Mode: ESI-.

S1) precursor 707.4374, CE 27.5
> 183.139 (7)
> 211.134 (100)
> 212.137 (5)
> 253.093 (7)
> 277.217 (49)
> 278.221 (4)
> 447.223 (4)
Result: Precursor ion composition C39H63O11-; no structure assigned.
Peak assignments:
183.139 = C11H19O2-
211.134 = C12H19O3-
253.093 = C9H17O8-
277.217 = C18H29O2-
447.223 = C21H35O10-

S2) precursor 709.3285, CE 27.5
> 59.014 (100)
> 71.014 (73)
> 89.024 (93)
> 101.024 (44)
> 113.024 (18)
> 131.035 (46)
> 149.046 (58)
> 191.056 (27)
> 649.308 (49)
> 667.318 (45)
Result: Best ion formula, uncertain: C32H53O17-. Likely class: Prenol lipids. Confidence 0.86.
Peak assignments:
59.014 = C2H3O2-
71.014 = C3H3O2-
89.024 = C3H5O3-
101.024 = C4H5O3-
113.024 = C5H5O3-
131.035 = C5H7O4-
149.046 = C5H9O5-
191.056 = C7H11O6-
649.308 = C30H49O15- loss of C2H4O2
667.318 = C30H51O16- loss of C2H2O

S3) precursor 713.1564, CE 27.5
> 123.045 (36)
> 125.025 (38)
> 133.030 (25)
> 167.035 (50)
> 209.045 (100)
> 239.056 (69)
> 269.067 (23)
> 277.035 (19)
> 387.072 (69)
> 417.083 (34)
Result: Best ion formula, uncertain: C30H33O20-. Confidence 0.59.
Peak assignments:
123.045 = C7H7O2-
125.025 = C6H5O3-
133.030 = C8H5O2-
167.035 = C8H7O4-
209.045 = C10H9O5-
239.056 = C11H11O6-
269.067 = C12H13O7-
277.035 = C13H9O7-
387.072 = C19H15O9-
417.083 = C20H17O10-

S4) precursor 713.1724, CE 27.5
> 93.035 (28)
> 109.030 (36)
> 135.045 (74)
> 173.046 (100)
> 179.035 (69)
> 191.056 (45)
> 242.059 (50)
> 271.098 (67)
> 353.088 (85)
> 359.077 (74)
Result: The ion is C34H33O17-. Confidence 0.98.
Peak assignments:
93.035 = C6H5O-
109.030 = C6H5O2-
135.045 = C8H7O2-
173.046 = C7H9O5-
179.035 = C9H7O4-
191.056 = C7H11O6-
242.059 = C14H10O4-•
271.098 = C16H15O4-
353.088 = C16H17O9-
359.077 = C18H15O8-

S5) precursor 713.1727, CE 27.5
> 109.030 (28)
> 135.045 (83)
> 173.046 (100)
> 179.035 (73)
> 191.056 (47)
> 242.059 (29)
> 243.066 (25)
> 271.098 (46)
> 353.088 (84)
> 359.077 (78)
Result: The ion is C34H33O17-. Confidence 0.98.
Peak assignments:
109.030 = C6H5O2-
135.045 = C8H7O2-
173.046 = C7H9O5-
179.035 = C9H7O4-
191.056 = C7H11O6-
242.059 = C14H10O4-•
243.066 = C14H11O4-
271.098 = C16H15O4-
353.088 = C16H17O9-
359.077 = C18H15O8-

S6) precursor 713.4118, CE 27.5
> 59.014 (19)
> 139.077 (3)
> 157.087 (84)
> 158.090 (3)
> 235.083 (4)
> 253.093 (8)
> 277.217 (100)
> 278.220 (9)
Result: Best ion formula, uncertain: C37H61O13-. Confidence 0.64.
Peak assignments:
59.014 = C2H3O2-
157.087 = C8H13O3-
253.093 = C9H17O8-
277.217 = C18H29O2-

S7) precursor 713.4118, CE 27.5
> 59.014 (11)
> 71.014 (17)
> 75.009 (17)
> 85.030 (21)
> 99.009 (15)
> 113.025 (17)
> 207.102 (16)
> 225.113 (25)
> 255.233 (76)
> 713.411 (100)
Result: C37H61O13-; most likely C37H62O13 as [M-H]-. No structure assigned. Confidence 0.96.
Peak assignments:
59.014 = C2H3O2-
71.014 = C3H3O2-
75.009 = C2H3O3-
85.030 = C4H5O2-
99.009 = C4H3O3-
113.025 = C5H5O3-
207.102 = C12H15O3-
225.113 = C12H17O4-
255.233 = C16H31O2-
713.411 = precursor

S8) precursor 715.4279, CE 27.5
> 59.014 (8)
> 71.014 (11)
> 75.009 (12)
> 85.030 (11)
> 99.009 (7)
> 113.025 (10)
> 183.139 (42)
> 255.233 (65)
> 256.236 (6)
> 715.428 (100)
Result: C37H63O13-; most likely C37H64O13 as [M-H]-. No structure assigned. Confidence 0.95.
Peak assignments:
59.014 = C2H3O2-
71.014 = C3H3O2-
75.009 = C2H3O3-
85.030 = C4H5O2-
99.009 = C4H3O3-
113.025 = C5H5O3-
183.139 = C11H19O2-
255.233 = C16H31O2-
715.428 = precursor

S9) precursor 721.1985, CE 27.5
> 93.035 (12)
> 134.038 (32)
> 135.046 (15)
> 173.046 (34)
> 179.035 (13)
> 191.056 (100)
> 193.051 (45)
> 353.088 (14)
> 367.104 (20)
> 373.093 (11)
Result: C33H37O18-; most likely C33H38O18 as [M-H]-. No structure assigned. Likely class: Organooxygen compounds. Confidence 0.97.
Peak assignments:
93.035 = C6H5O-
134.038 = C8H6O2-•
135.046 = C8H7O2-
173.046 = C7H9O5-
179.035 = C9H7O4-
191.056 = C7H11O6-
193.051 = C10H9O4-
353.088 = C16H17O9-
367.104 = C17H19O9-
373.093 = C19H17O8-

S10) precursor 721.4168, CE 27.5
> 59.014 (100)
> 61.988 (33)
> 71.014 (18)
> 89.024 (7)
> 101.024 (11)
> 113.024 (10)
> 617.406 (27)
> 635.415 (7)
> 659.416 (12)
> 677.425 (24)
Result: The ion is C39H61O12-. Confidence 0.94.
Peak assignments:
59.014 = C2H3O2-
71.014 = C3H3O2-
89.024 = C3H5O3-
101.024 = C4H5O3-
113.024 = C5H5O3-
617.406 = C36H57O8-
659.416 = C38H59O9- loss of CH2O3

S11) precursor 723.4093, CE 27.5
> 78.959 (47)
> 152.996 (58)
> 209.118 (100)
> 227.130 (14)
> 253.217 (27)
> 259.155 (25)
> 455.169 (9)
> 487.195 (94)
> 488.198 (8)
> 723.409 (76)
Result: C35H64O13P-; most likely C35H65O13P as [M-H]-. No structure assigned. Likely class: Glycerophospholipids. Confidence 0.97.
Peak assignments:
78.959 = O3P-
152.996 = C3H6O5P-
209.118 = C12H17O3-
227.130 = C12H19O4-
253.217 = C16H29O2-
259.155 = C13H23O5-
455.169 = C18H32O11P-
487.195 = C19H36O12P-
723.409 = precursor

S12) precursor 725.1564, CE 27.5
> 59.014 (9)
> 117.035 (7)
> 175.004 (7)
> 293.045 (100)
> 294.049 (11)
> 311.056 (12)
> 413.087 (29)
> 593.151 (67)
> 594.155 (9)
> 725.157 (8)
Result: C31H33O20-; most likely C31H34O20 as [M-H]-. No structure assigned. Confidence 0.97.
Peak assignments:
59.014 = C2H3O2-
117.035 = C8H5O-
293.045 = C17H9O5-
311.056 = C17H11O6-
413.087 = C21H17O9-
593.151 = C27H29O15-
725.157 = precursor
Candidates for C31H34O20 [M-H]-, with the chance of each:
O=C(O)C(O)C(O)C(=O)OCC1OC(OC2C(c3c(O)cc(O)c4c(=O)cc(-c5ccc(O)cc5)oc34)OC(CO)C(O)C2O)C(O)C(O)C1O (in silico) 0.13
none of these 0.87

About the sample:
Study organism: Tamarindus indica
Mass spectrometer: Q Exactive
Title: Reference metabolome of Tamarindus indica, several tissues, redundant spectra removed
